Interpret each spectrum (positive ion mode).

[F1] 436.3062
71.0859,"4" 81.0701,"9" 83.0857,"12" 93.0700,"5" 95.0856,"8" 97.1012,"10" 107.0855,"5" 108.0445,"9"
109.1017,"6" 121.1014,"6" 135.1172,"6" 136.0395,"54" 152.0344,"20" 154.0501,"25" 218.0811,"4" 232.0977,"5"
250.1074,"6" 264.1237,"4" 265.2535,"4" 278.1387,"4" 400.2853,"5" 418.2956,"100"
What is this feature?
Composition C25H42NO5+; not identified further. Class: Benzene and substituted derivatives. (p = 1.00). It comes off at 8.8 min.
Annotated peaks: 418.2956: C25H40NO4+ (H2O lost); 400.2853: C25H38NO3+ (2 H2O lost); 278.1387: C15H20NO4+; 265.2535: C18H33O+; 264.1237: C14H18NO4+; 250.1074: C13H16NO4+; 232.0977: C13H14NO3+; 218.0811: C12H12NO3+; 154.0501: C7H8NO3+; 152.0344: C7H6NO3+; 136.0395: C7H6NO2+; 135.1172: C10H15+; 109.1017: C8H13+; 108.0445: C6H6NO+; 107.0855: C8H11+; 97.1012: C7H13+; 95.0856: C7H11+; 93.0700: C7H9+; 83.0857: C6H11+; 81.0701: C6H9+; 71.0859: C5H11+

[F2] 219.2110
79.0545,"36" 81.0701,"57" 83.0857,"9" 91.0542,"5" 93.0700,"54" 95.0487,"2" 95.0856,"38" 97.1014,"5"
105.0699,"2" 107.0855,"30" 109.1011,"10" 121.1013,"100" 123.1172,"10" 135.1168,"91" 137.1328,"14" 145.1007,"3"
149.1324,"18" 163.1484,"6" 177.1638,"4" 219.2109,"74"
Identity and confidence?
Composition C16H27+; not identified further. (p = 0.99). It comes off at 8.8 min.
Annotated peaks: 219.2109: C16H27+ precursor; 163.1484: C12H19+ (C4H8 lost); 149.1324: C11H17+ (C5H10 lost); 137.1328: C10H17+ (C6H10 lost); 135.1168: C10H15+ (C6H12 lost); 123.1172: C9H15+ (C7H12 lost); 109.1011: C8H13+; 107.0855: C8H11+; 97.1014: C7H13+; 95.0856: C7H11+; 93.0700: C7H9+; 91.0542: C7H7+; 83.0857: C6H11+; 81.0701: C6H9+; 79.0545: C6H7+

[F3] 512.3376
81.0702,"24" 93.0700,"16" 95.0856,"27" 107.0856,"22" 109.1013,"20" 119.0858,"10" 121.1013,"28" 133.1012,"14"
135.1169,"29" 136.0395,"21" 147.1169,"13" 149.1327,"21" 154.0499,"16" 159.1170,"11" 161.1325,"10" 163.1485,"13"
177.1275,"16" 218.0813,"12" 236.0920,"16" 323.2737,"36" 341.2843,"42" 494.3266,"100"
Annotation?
Composition C31H46NO5+; not identified further. (p = 0.98). It comes off at 8.8 min.
Annotated peaks: 494.3266: C31H44NO4+ (H2O lost); 341.2843: C24H37O+; 323.2737: C24H35+; 236.0920: C12H14NO4+; 218.0813: C12H12NO3+; 177.1275: C12H17O+; 163.1485: C12H19+; 161.1325: C12H17+; 159.1170: C12H15+; 154.0499: C7H8NO3+; 149.1327: C11H17+; 147.1169: C11H15+; 136.0395: C7H6NO2+; 135.1169: C10H15+; 133.1012: C10H13+; 119.0858: C9H11+; 109.1013: C8H13+; 107.0856: C8H11+; 95.0856: C7H11+; 93.0700: C7H9+; 81.0702: C6H9+

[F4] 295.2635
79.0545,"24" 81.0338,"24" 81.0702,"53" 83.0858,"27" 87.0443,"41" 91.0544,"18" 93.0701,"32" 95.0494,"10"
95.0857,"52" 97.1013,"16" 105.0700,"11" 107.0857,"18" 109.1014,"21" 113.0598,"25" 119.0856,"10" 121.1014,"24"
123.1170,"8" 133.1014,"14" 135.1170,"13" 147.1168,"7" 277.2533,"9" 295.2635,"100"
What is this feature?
Composition C19H35O2+; not identified further. (p = 0.99). It comes off at 8.8 min.
Annotated peaks: 295.2635: C19H35O2+ precursor; 277.2533: C19H33O+ (H2O lost); 147.1168: C11H15+; 135.1170: C10H15+; 133.1014: C10H13+; 123.1170: C9H15+; 119.0856: C9H11+; 113.0598: C6H9O2+; 109.1014: C8H13+; 107.0857: C8H11+; 105.0700: C8H9+; 97.1013: C7H13+; 95.0857: C7H11+; 95.0494: C6H7O+; 93.0701: C7H9+; 91.0544: C7H7+; 87.0443: C4H7O2+; 83.0858: C6H11+; 81.0702: C6H9+; 81.0338: C5H5O+; 79.0545: C6H7+

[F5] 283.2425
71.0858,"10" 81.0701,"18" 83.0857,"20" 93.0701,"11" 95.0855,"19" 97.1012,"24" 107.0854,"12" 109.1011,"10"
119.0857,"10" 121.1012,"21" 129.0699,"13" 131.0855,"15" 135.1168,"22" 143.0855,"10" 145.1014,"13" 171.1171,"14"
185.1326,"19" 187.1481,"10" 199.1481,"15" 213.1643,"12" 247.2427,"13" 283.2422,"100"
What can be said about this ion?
The ion is best explained as C21H31+. It comes off at 8.9 min.
Annotated peaks: 283.2422: C21H31+ precursor; 213.1643: C16H21+ (C5H10 lost); 199.1481: C15H19+ (C6H12 lost); 187.1481: C14H19+ (C7H12 lost); 185.1326: C14H17+ (C7H14 lost); 171.1171: C13H15+; 145.1014: C11H13+; 143.0855: C11H11+; 135.1168: C10H15+; 131.0855: C10H11+; 129.0699: C10H9+; 119.0857: C9H11+; 109.1011: C8H13+; 107.0854: C8H11+; 97.1012: C7H13+; 95.0855: C7H11+; 93.0701: C7H9+; 83.0857: C6H11+; 81.0701: C6H9+; 71.0858: C5H11+

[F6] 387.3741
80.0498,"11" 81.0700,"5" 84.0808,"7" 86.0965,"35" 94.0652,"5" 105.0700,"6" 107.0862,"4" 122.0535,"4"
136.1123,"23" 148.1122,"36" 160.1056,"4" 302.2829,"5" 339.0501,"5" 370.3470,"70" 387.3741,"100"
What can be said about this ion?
Composition C26H47N2+; not identified further. (p = 0.95). It comes off at 8.8 min.
Annotated peaks: 387.3741: C26H47N2+ precursor; 370.3470: C26H44N+ (NH3 lost); 148.1122: C10H14N+; 136.1123: C9H14N+; 107.0862: C8H11+; 105.0700: C8H9+; 94.0652: C6H8N+; 86.0965: C5H12N+; 84.0808: C5H10N+; 81.0700: C6H9+; 80.0498: C5H6N+

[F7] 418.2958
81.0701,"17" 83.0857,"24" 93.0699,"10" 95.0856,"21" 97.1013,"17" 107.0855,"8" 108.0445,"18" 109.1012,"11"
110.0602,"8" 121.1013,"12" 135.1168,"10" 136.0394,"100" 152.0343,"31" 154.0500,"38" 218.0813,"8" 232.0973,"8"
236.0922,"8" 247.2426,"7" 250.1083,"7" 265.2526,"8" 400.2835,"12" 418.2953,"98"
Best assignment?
Composition C25H40NO4+; not identified further. (p = 1.00). It comes off at 8.8 min.
Annotated peaks: 418.2953: C25H40NO4+ precursor; 265.2526: C18H33O+; 250.1083: C13H16NO4+; 247.2426: C18H31+; 236.0922: C12H14NO4+; 232.0973: C13H14NO3+; 218.0813: C12H12NO3+; 154.0500: C7H8NO3+; 152.0343: C7H6NO3+; 136.0394: C7H6NO2+; 135.1168: C10H15+; 110.0602: C6H8NO+; 109.1012: C8H13+; 108.0445: C6H6NO+; 107.0855: C8H11+; 97.1013: C7H13+; 95.0856: C7H11+; 93.0699: C7H9+; 83.0857: C6H11+; 81.0701: C6H9+

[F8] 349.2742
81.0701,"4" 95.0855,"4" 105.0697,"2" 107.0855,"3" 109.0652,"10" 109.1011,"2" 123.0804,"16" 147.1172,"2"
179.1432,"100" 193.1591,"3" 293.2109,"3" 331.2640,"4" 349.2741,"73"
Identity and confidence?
Composition C22H37O3+; not identified further. (p = 1.00). It comes off at 8.9 min.
Annotated peaks: 349.2741: C22H37O3+ precursor; 331.2640: C22H35O2+ (H2O lost); 179.1432: C12H19O+; 123.0804: C8H11O+; 109.0652: C7H9O+; 95.0855: C7H11+; 81.0701: C6H9+

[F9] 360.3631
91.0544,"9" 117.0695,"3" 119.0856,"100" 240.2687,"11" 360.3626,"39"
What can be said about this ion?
Composition C25H46N+; not identified further. Class: Benzene and substituted derivatives. (p = 1.00). It comes off at 8.8 min.
Annotated peaks: 360.3626: C25H46N+ precursor; 240.2687: C16H34N+; 119.0856: C9H11+; 91.0544: C7H7+

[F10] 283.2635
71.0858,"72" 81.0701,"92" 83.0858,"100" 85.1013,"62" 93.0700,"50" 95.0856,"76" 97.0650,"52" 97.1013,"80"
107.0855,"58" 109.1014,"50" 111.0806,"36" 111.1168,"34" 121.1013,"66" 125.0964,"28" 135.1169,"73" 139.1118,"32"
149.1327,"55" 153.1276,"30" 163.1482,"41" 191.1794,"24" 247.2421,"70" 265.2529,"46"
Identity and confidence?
C18H34O2, [M+H]+: FA 18:1 or an isomer (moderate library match). The chain is known only by its carbons and double bonds. It comes off at 8.8 min.
Annotated peaks: 265.2529: C18H33O+ (H2O lost); 247.2421: C18H31+ (2 H2O lost); 149.1327: C11H17+; 139.1118: C9H15O+; 135.1169: C10H15+; 125.0964: C8H13O+; 111.1168: C8H15+; 111.0806: C7H11O+; 109.1014: C8H13+; 107.0855: C8H11+; 97.1013: C7H13+; 97.0650: C6H9O+; 95.0856: C7H11+; 93.0700: C7H9+; 85.1013: C6H13+; 83.0858: C6H11+; 81.0701: C6H9+; 71.0858: C5H11+

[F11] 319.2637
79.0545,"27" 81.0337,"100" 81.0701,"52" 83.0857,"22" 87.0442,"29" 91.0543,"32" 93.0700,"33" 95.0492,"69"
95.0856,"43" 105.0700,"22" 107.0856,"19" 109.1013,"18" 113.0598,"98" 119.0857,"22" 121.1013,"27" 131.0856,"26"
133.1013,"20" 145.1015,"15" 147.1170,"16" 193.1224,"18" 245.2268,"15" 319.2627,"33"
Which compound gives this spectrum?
Composition C21H35O2+; not identified further. (p = 1.00). It comes off at 8.8 min.
Annotated peaks: 319.2627: C21H35O2+ precursor; 245.2268: C18H29+ (C3H6O2 lost); 193.1224: C12H17O2+; 147.1170: C11H15+; 145.1015: C11H13+; 133.1013: C10H13+; 131.0856: C10H11+; 119.0857: C9H11+; 113.0598: C6H9O2+; 109.1013: C8H13+; 107.0856: C8H11+; 105.0700: C8H9+; 95.0856: C7H11+; 95.0492: C6H7O+; 93.0700: C7H9+; 91.0543: C7H7+; 87.0442: C4H7O2+; 83.0857: C6H11+; 81.0701: C6H9+; 81.0337: C5H5O+; 79.0545: C6H7+

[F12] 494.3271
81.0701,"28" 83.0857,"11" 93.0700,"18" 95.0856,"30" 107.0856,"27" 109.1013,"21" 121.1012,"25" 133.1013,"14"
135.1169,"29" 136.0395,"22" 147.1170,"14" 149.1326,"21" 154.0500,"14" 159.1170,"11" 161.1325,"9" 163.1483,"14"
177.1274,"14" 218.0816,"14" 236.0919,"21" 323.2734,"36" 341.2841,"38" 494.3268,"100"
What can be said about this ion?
Best ion formula, uncertain: C31H44NO4+. (p = 0.81). It comes off at 8.8 min.
Annotated peaks: 494.3268: C31H44NO4+ precursor; 341.2841: C24H37O+; 323.2734: C24H35+; 236.0919: C12H14NO4+; 218.0816: C12H12NO3+; 177.1274: C12H17O+; 163.1483: C12H19+; 161.1325: C12H17+; 159.1170: C12H15+; 154.0500: C7H8NO3+; 149.1326: C11H17+; 147.1170: C11H15+; 136.0395: C7H6NO2+; 135.1169: C10H15+; 133.1013: C10H13+; 109.1013: C8H13+; 107.0856: C8H11+; 95.0856: C7H11+; 93.0700: C7H9+; 83.0857: C6H11+; 81.0701: C6H9+

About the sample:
Listed for the study as a whole: Homo sapiens, Solanum lycopersicum
Instrument: Q Exactive
Run details: extract: 70/30 methanol/water, SPE; method: C18-polar chromatography, positive mode, Q Exactive; group: mixture percent fecal 1_fecal 2_tomato_serum: 50_0_50_0; material: mixture of extracts
Title: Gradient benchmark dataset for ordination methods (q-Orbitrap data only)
